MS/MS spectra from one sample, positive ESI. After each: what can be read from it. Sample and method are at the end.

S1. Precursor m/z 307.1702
ions = [(83.086,16,"C6H11+"),(97.065,5,"C6H9O+"),(99.044,4),(101.060,10,"C5H9O2+"),(101.096,6,"C6H13O+"),(107.049,100,"C7H7O+"),(108.053,9),(111.044,6,"C6H7O2+"),(115.076,33,"C6H11O2+"),(121.065,6,"C8H9O+"),(128.071,7),(129.055,4),(131.049,85,"C9H7O+"),(132.052,9),(133.065,28,"C9H9O+"),(147.080,16,"C10H11O+"),(157.065,4),(159.080,22,"C11H11O+"),(162.112,6),(173.096,37,"C12H13O+"),(174.099,6),(187.112,34,"C13H15O+"),(188.115,6),(189.127,7,"C13H17O+"),(213.127,18,"C15H17O+ loss of C6H6O"),(272.149,15),(273.151,4),(307.169,27,"C21H23O2+ (precursor)")]
Result: The ion is C21H23O2+. Retention time: 3.3 min.

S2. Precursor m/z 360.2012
ions = [(83.050,10,"C5H7O+"),(83.086,34,"C6H11+"),(89.060,18,"C4H9O2+"),(90.055,8,"C3H8NO2+"),(95.086,8,"C7H11+"),(99.044,10,"C5H7O2+"),(100.076,39,"C5H10NO+"),(101.060,26,"C5H9O2+"),(107.086,9,"C8H11+"),(111.044,54,"C6H7O2+"),(115.076,7,"C6H11O2+"),(116.034,16,"C4H6NO3+"),(125.096,13,"C8H13O+"),(128.071,100,"C6H10NO2+"),(129.055,34,"C6H9O3+"),(129.074,7),(133.086,10),(143.108,9),(147.065,24,"C6H11O4+"),(149.060,12,"C9H9O2+"),(167.070,9,"C9H11O3+"),(171.115,9),(184.133,7,"C10H18NO2+"),(211.133,15,"C12H19O3+"),(214.144,40,"C11H20NO3+"),(215.128,53,"C11H19O4+"),(229.143,9),(342.191,14,"C17H28NO6+ loss of H2O")]
Result: Ion C17H30NO7+, likely [M+H]+ of C17H29NO7; structure open. Retention time: 3.3 min.

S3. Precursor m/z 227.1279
ions = [(79.055,10,"C6H7+"),(81.070,11,"C6H9+"),(83.086,16,"C6H11+"),(93.070,18,"C7H9+"),(95.049,5,"C6H7O+"),(95.086,25,"C7H11+"),(97.102,7,"C7H13+"),(99.044,7,"C5H7O2+"),(101.060,7,"C5H9O2+"),(107.049,6,"C7H7O+"),(107.086,19,"C8H11+"),(109.101,12,"C8H13+"),(111.044,9,"C6H7O2+"),(119.086,10,"C9H11+"),(121.101,14,"C9H13+"),(123.081,6,"C8H11O+"),(125.096,10,"C8H13O+"),(129.055,7,"C6H9O3+ loss of C6H10O"),(135.117,49,"C10H15+ loss of C2H4O4"),(136.120,7),(145.101,24,"C11H13+ loss of CH6O4"),(151.111,5,"C10H15O+ loss of C2H4O3"),(163.112,77,"C11H15O+ loss of CH2O2 + H2O"),(164.115,11),(181.122,15,"C11H17O2+ loss of CH2O2"),(209.117,6,"C12H17O3+ loss of H2O"),(209.153,5),(227.127,100,"C12H19O4+ (precursor)")]
Result: Ion C12H19O4+, likely [M+H]+ of C12H18O4; structure open. Retention time: 3.4 min.

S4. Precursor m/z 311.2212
ions = [(85.065,26,"C5H9O+"),(93.070,26,"C7H9+"),(95.086,22,"C7H11+"),(99.044,29,"C5H7O2+"),(99.081,32,"C6H11O+"),(105.070,42,"C8H9+"),(107.086,84,"C8H11+"),(109.101,38,"C8H13+"),(119.086,24,"C9H11+"),(123.081,42,"C8H11O+"),(125.096,78,"C8H13O+"),(127.075,22,"C7H11O2+"),(127.112,65,"C8H15O+"),(133.101,28),(135.117,21,"C10H15+"),(137.096,19,"C9H13O+"),(147.117,24,"C11H15+"),(149.096,24,"C10H13O+"),(151.112,23,"C10H15O+"),(155.106,49,"C9H15O2+"),(165.127,30,"C11H17O+"),(169.122,19,"C10H17O2+"),(175.148,57,"C13H19+"),(189.127,38),(193.159,100,"C13H21O+"),(211.169,78,"C13H23O2+"),(275.200,39,"C18H27O2+ loss of 2 H2O"),(293.210,40)]
Result: The ion is C18H31O4+. Retention time: 3.4 min.

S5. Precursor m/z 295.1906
ions = [(81.070,7,"C6H9+"),(93.070,8,"C7H9+"),(95.086,14,"C7H11+"),(97.065,8,"C6H9O+"),(99.044,6,"C5H7O2+"),(99.081,6,"C6H11O+"),(107.049,11,"C7H7O+"),(107.086,9,"C8H11+"),(109.065,7,"C7H9O+"),(119.086,6,"C9H11+"),(121.065,5,"C8H9O+"),(121.101,13,"C9H13+"),(123.080,11,"C8H11O+"),(125.060,26,"C7H9O2+"),(127.112,21,"C8H15O+"),(133.065,17,"C9H9O+"),(133.101,6),(135.117,6,"C10H15+"),(145.101,6,"C11H13+"),(149.132,6,"C11H17+"),(155.106,10,"C9H15O2+"),(163.112,16,"C11H15O+"),(181.122,12,"C11H17O2+"),(191.106,17,"C12H15O2+"),(209.117,100,"C12H17O3+ loss of C5H10O"),(210.120,17),(277.179,11,"C17H25O3+ loss of H2O"),(295.195,10)]
Result: Ion C17H27O4+, likely [M+H]+ of C17H26O4; structure open. Retention time: 3.5 min.

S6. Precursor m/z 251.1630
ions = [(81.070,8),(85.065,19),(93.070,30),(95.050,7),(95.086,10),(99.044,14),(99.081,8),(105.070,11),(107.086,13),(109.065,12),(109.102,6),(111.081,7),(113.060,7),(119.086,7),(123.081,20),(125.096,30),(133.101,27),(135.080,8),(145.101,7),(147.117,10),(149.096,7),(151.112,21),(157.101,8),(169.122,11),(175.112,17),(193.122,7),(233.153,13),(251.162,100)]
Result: Not annotated. Retention time: 3.6 min.

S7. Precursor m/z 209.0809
ions = [(85.065,7,"C5H9O+"),(91.055,17,"C7H7+"),(93.034,23,"C6H5O+"),(93.070,17,"C7H9+"),(95.050,12,"C6H7O+"),(95.086,7,"C7H11+"),(97.065,6,"C6H9O+"),(99.044,13,"C5H7O2+"),(103.054,8,"C8H7+"),(105.034,7,"C7H5O+"),(106.042,45,"C7H6O+•"),(107.086,7,"C8H11+"),(109.065,6,"C7H9O+"),(121.065,58,"C8H9O+ loss of C3H4O3"),(123.081,8,"C8H11O+ loss of C3H2O3"),(125.060,19,"C7H9O2+ loss of C4H4O2"),(133.101,11),(134.036,7),(149.060,100,"C9H9O2+ loss of C2H4O2"),(150.063,11),(151.076,6,"C9H11O2+ loss of C2H2O2"),(151.112,7),(153.091,25,"C9H13O2+ loss of C2O2"),(167.070,7,"C9H11O3+ loss of C2H2O"),(177.054,39,"C10H9O3+ loss of CH4O"),(181.086,21,"C10H13O3+ loss of CO"),(191.070,6,"C11H11O3+ loss of H2O"),(209.081,16,"C11H13O4+ (precursor)")]
Result: The ion is C11H13O4+. Retention time: 3.7 min.

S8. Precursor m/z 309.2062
ions = [(81.070,22,"C6H9+"),(83.050,19,"C5H7O+"),(93.070,24,"C7H9+"),(95.086,26,"C7H11+"),(99.044,100,"C5H7O2+"),(99.081,22,"C6H11O+"),(107.086,33,"C8H11+"),(109.065,37,"C7H9O+"),(109.101,22,"C8H13+"),(119.086,23,"C9H11+"),(121.101,22,"C9H13+"),(123.080,35,"C8H11O+"),(125.096,31,"C8H13O+"),(127.112,42,"C8H15O+"),(135.080,23,"C9H11O+"),(137.096,22,"C9H13O+"),(145.101,20,"C11H13+"),(149.098,19),(153.093,19),(155.109,19),(163.112,34,"C11H15O+"),(165.093,19),(193.122,18,"C12H17O2+"),(205.122,87,"C13H17O2+"),(223.132,64,"C13H19O3+ loss of C5H10O"),(273.184,28,"C18H25O2+ loss of 2 H2O"),(291.200,74),(292.197,20)]
Result: The ion is C18H29O4+. Retention time: 3.7 min.

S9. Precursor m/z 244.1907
ions = [(81.070,9,"C6H9+"),(83.086,8,"C6H11+"),(93.070,3),(95.086,8,"C7H11+"),(97.065,2),(97.102,10,"C7H13+"),(107.086,7,"C8H11+"),(109.101,2),(111.081,3),(121.101,6,"C9H13+"),(124.112,2),(125.096,7,"C8H13O+"),(163.148,15,"C12H19+ loss of CH7NO3"),(164.151,3),(173.132,4,"C13H17+ loss of H9NO3"),(180.174,26,"C12H22N+ loss of CH2O2 + H2O"),(181.159,6,"C12H21O+ loss of CH5NO2"),(181.178,4),(189.112,4),(198.185,5,"C12H24NO+ loss of CH2O2"),(208.169,5,"C13H22NO+ loss of 2 H2O"),(226.180,100,"C13H24NO2+ loss of H2O"),(227.183,19)]
Result: Ion C13H26NO3+, likely [M+H]+ of C13H25NO3; structure open. Likely class: Fatty Acyls. Retention time: 3.8 min.
Chance of each structure for C13H25NO3 [M+H]+: 13-amino-13-oxotridecanoic acid, NC(=O)CCCCCCCCCCCC(=O)O (in silico) 0.21; not listed 0.79

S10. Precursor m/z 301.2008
ions = [(83.050,9,"C5H7O+"),(95.050,1),(101.060,26,"C5H9O2+"),(102.063,2),(111.044,56,"C6H7O2+"),(112.048,5),(123.117,2),(129.055,42,"C6H9O3+"),(130.058,3),(133.101,2),(137.060,9,"C8H9O2+"),(147.065,21,"C6H11O4+"),(148.068,2),(151.112,2,"C10H15O+"),(179.107,4),(197.117,8,"C11H17O3+"),(215.128,8,"C11H19O4+ loss of C5H10O"),(261.108,1),(301.200,100,"C16H29O5+ (precursor)")]
Result: The ion is C16H29O5+. Retention time: 3.8 min.

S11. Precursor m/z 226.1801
ions = [(79.055,7,"C6H7+"),(81.070,26,"C6H9+"),(83.086,23,"C6H11+"),(93.070,14,"C7H9+"),(95.086,23,"C7H11+"),(97.065,8,"C6H9O+"),(97.102,25,"C7H13+"),(107.086,23,"C8H11+"),(109.101,27,"C8H13+"),(111.081,10,"C7H11O+"),(121.101,20,"C9H13+"),(123.081,10),(125.096,23,"C8H13O+"),(127.112,8),(149.132,8,"C11H17+ loss of C2H7NO2"),(151.112,10),(163.148,30,"C12H19+ loss of CH5NO2"),(167.070,14),(167.143,7),(173.132,11,"C13H17+ loss of 2 H2O + NH3"),(180.175,58,"C12H22N+ loss of CH2O2"),(181.159,11,"C12H21O+ loss of CH3NO"),(181.178,10),(189.112,9),(198.185,9),(208.169,8,"C13H22NO+ loss of H2O"),(209.154,13,"C13H21O2+ loss of NH3"),(226.180,100,"C13H24NO2+ (precursor)")]
Result: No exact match. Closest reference: Brassylic acid, O=C(O)CCCCCCCCCCCC(=O)O ([M+H-H2O]+ 227.1642), shifted by -0.9840 (+HN -O). That gives C13H24NO2+. Treat the relationship as a lead only. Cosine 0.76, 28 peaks. Co-elutes with S9, which gives this ion as a fragment: possibly formed in the source. Retention time: 3.8 min.

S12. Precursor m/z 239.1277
ions = [(95.049,3),(105.034,100,"C7H5O+"),(106.037,9),(117.091,4,"C6H13O2+"),(123.044,2),(163.075,96,"C10H11O2+ loss of C3H8O2"),(164.079,13)]
Result: Ion C13H19O4+, likely [M+H]+ of C13H18O4; structure open. Likely class: Benzene and substituted derivatives. Retention time: 3.8 min.

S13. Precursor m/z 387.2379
ions = [(79.055,22,"C6H7+"),(81.070,16,"C6H9+"),(83.050,5,"C5H7O+"),(83.086,31,"C6H11+"),(89.060,5,"C4H9O2+"),(97.102,84,"C7H13+"),(98.105,7),(101.060,4,"C5H9O2+"),(107.086,31,"C8H11+"),(111.044,5,"C6H7O2+"),(125.096,100,"C8H13O+"),(126.099,10),(128.107,7),(135.080,7,"C9H11O+"),(142.086,4),(143.107,14,"C8H15O2+"),(153.091,9,"C9H13O2+"),(156.102,16),(171.101,14,"C9H15O3+"),(189.112,65,"C9H17O4+"),(190.115,7),(199.133,8,"C11H19O3+"),(227.127,13,"C12H19O4+"),(245.138,7,"C12H21O5+"),(300.178,5),(345.212,6),(369.227,7,"C20H33O6+ loss of H2O"),(387.237,51,"C20H35O7+ (precursor)")]
Result: The ion is C20H35O7+. Retention time: 3.8 min.

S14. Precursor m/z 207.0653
ions = [(84.960,4),(91.055,12,"C7H7+"),(93.034,7,"C6H5O+"),(93.070,6,"C7H9+"),(95.050,5,"C6H7O+"),(103.055,4,"C8H7+"),(106.042,13,"C7H6O+•"),(107.086,3,"C8H11+ loss of C3O4"),(119.049,20,"C8H7O+ loss of C3H4O3"),(121.065,20,"C8H9O+ loss of C3H2O3"),(123.044,4,"C7H7O2+ loss of C4H4O2"),(123.081,5,"C8H11O+ loss of C3O3"),(125.060,6,"C7H9O2+ loss of C4H2O2"),(136.052,6,"C8H8O2+•"),(147.044,24,"C9H7O2+ loss of C2H4O2"),(149.023,4,"C8H5O3+ loss of C3H6O"),(149.060,30,"C9H9O2+ loss of C2H2O2"),(149.096,6),(151.075,15,"C9H11O2+ loss of C2O2"),(153.091,6),(164.047,25,"C9H8O3+•"),(177.055,15,"C10H9O3+ loss of CH2O"),(179.070,33,"C10H11O3+ loss of CO"),(180.074,3),(181.086,5),(192.042,11,"C10H8O4+•"),(203.022,9),(207.065,100,"C11H11O4+ (precursor)")]
Result: The ion is C11H11O4+. Retention time: 3.8 min.

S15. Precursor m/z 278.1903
ions = [(81.070,2,"C6H9+"),(84.081,6,"C5H10N+"),(91.055,28,"C7H7+"),(92.058,2),(93.070,1),(95.086,2,"C7H11+"),(105.070,25,"C8H9+"),(106.073,2),(107.086,2,"C8H11+"),(115.076,3),(117.070,21,"C9H9+"),(118.073,2),(119.085,1),(129.070,2,"C10H9+"),(149.023,2),(155.086,7,"C12H11+"),(178.077,2),(179.085,3,"C14H11+ loss of C6H13N"),(191.085,12,"C15H11+ loss of C5H13N"),(192.089,3),(204.093,1),(205.101,5,"C16H13+ loss of C4H11N"),(206.104,1),(218.109,6,"C17H14+•"),(219.112,1),(233.132,38,"C18H17+ loss of C2H7N"),(234.135,9),(278.190,100,"C20H24N+ (precursor)")]
Result: The ion is C20H24N+. Likely class: Dibenzocycloheptenes. Retention time: 3.9 min.

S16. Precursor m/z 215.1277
ions = [(81.071,9),(83.050,27,"C5H7O+"),(83.087,6),(95.086,19,"C7H11+"),(97.103,6),(99.081,21,"C6H11O+"),(101.060,99,"C5H9O2+"),(102.065,6),(105.071,4),(107.087,7),(109.103,5),(111.044,99,"C6H7O2+"),(112.048,8),(123.082,5),(125.098,4),(129.055,88,"C6H9O3+ loss of C5H10O"),(130.058,7),(133.103,6),(135.082,4),(147.065,51,"C6H11O4+ loss of C5H8"),(148.070,5),(151.113,5),(157.103,4),(159.119,5),(169.124,6),(179.109,5),(197.120,8),(215.127,100,"C11H19O4+ (precursor)")]
Result: The ion is C11H19O4+. Retention time: 3.9 min.

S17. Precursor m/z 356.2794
ions = [(79.055,1),(81.070,10,"C6H9+"),(82.074,1),(83.049,1),(83.086,3,"C6H11+"),(84.081,6,"C5H10N+"),(93.070,1),(95.086,3,"C7H11+"),(97.065,1),(101.060,3,"C5H9O2+"),(111.044,4,"C6H7O2+"),(115.076,4,"C6H11O2+"),(121.101,1,"C9H13+"),(123.117,25,"C9H15+"),(124.120,3),(125.096,1),(129.055,3,"C6H9O3+"),(137.060,1),(139.112,1,"C9H15O+"),(140.143,13,"C9H18N+"),(141.091,1),(141.147,1),(147.065,2,"C6H11O4+"),(211.133,1,"C12H19O3+"),(215.127,1),(217.143,4,"C11H21O4+"),(229.142,1),(356.279,100,"C20H38NO4+ (precursor)")]
Result: The ion is C20H38NO4+. Likely class: Fatty Acyls. Retention time: 3.9 min.

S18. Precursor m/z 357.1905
ions = [(81.070,2),(83.050,12,"C5H7O+"),(83.086,56,"C6H11+"),(84.089,4),(101.060,60,"C5H9O2+"),(101.096,6,"C6H13O+"),(102.063,3),(111.044,100,"C6H7O2+"),(112.048,7),(123.117,3),(129.055,76,"C6H9O3+"),(130.058,6),(141.091,11,"C8H13O2+"),(147.065,36,"C6H11O4+"),(148.068,3),(193.122,4),(211.133,30,"C12H19O3+"),(212.136,5),(229.143,15,"C12H21O4+"),(230.147,2)]
Result: The ion is C18H29O7+. Retention time: 3.9 min.

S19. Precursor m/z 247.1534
ions = [(83.050,9,"C5H7O+"),(83.086,100,"C6H11+"),(84.089,8),(97.065,3),(101.060,61,"C5H9O2+"),(101.096,17,"C6H13O+"),(102.063,4),(111.044,65,"C6H7O2+"),(112.048,5),(115.076,20,"C6H11O2+"),(119.107,4),(124.087,8),(129.055,71,"C6H9O3+"),(130.058,6),(141.091,10,"C8H13O2+"),(147.065,62,"C6H11O4+"),(148.068,5),(193.122,4),(203.022,8),(207.078,5),(211.133,23,"C12H19O3+ loss of 2 H2O"),(212.136,3),(216.083,3),(221.033,4),(229.143,13,"C12H21O4+ loss of H2O")]
Result: The ion is C12H23O5+. Retention time: 3.9 min.

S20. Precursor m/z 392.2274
ions = [(83.050,6,"C5H7O+"),(83.086,47,"C6H11+"),(84.089,4),(101.060,43,"C5H9O2+"),(101.096,8,"C6H13O+"),(102.063,3),(111.044,87,"C6H7O2+"),(112.048,7),(129.055,91,"C6H9O3+"),(130.058,6),(141.091,13,"C8H13O2+"),(147.065,37,"C6H11O4+"),(148.069,3),(193.122,6,"C12H17O2+"),(211.133,57,"C12H19O3+"),(212.136,9),(229.143,100,"C12H21O4+"),(230.147,16),(247.154,10,"C12H23O5+"),(339.180,17,"C18H27O6+ loss of 2 H2O + NH3"),(340.183,4),(357.190,19,"C18H29O7+ loss of H2O + NH3"),(358.194,7)]
Result: Ion C18H34NO8+, likely [M+NH4]+ of C18H30O8; structure open. Retention time: 4.0 min.
Chance of each structure for C18H30O8 [M+NH4]+: 6-[6-(5-carboxypentanoyloxy)hexoxy]-6-oxohexanoic acid, O=C(O)CCCCC(=O)OCCCCCCOC(=O)CCCCC(=O)O 0.16; 6-[4-(5-carboxypentanoyloxy)hexoxy]-6-oxohexanoic acid, CCC(CCCOC(=O)CCCCC(=O)O)OC(=O)CCCCC(=O)O 0.04; CC(CCCOC(=O)CCCCC(=O)O)COC(=O)CCCCC(=O)O 0.04; 6-[5-(5-carboxypentanoyloxy)hexoxy]-6-oxohexanoic acid, CC(CCCCOC(=O)CCCCC(=O)O)OC(=O)CCCCC(=O)O 0.04; CC(CCOC(=O)CCCCC(=O)O)CCOC(=O)CCCCC(=O)O 0.03; not listed 0.69

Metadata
Listed for the study as a whole: Homo sapiens, environmental samples
Acquired on: Orbitrap (Q-Exactive)
Preparation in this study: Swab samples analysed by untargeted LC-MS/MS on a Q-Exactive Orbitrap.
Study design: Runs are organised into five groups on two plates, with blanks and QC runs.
Material: swab
